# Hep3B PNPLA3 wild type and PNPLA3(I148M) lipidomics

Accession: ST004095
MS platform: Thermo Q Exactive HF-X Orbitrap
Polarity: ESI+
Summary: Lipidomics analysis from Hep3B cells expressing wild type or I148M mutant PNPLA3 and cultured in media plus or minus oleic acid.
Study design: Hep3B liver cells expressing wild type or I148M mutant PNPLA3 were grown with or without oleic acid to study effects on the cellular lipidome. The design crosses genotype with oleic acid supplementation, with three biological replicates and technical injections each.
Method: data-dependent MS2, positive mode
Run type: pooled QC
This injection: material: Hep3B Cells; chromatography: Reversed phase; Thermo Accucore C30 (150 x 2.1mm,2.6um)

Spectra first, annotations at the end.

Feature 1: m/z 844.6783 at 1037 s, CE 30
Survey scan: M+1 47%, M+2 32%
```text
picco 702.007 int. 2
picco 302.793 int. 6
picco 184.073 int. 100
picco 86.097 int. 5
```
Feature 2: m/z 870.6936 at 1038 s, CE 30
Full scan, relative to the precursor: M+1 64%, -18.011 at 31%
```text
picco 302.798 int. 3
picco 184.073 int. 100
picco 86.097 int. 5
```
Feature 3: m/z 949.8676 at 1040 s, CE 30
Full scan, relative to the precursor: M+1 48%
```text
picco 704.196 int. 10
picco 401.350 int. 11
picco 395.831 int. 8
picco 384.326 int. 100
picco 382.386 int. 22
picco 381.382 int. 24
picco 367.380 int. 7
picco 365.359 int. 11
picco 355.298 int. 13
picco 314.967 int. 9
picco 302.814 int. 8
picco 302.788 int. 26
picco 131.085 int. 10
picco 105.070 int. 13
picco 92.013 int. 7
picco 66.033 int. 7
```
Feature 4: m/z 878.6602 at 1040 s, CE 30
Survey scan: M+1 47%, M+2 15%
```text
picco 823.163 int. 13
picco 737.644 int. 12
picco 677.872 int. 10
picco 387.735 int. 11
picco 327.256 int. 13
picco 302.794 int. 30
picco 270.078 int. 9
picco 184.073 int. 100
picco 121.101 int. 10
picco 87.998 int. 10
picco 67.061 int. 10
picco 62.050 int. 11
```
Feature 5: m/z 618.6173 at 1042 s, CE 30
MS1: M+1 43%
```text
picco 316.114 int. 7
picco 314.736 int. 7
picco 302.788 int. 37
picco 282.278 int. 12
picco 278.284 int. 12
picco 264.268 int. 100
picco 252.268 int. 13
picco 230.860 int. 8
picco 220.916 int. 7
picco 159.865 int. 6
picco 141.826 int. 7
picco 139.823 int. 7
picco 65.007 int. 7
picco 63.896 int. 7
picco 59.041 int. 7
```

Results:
1 (844.6783): [M+H]+ of PC 40:1, C48H94NO8P (rule-based lipid annotation).
2 (870.6936): [M+H]+ of PC 42:2, C50H96NO8P (rule-based lipid annotation).
3 (949.8676): No confident match or formula.
4 (878.6602): Precursor ion composition C51H93NO8P+; no structure assigned.
5 (618.6173): Lipid: Cer 18:1;O2/23:0 (C41H81NO3, [M+H-H2O]+).
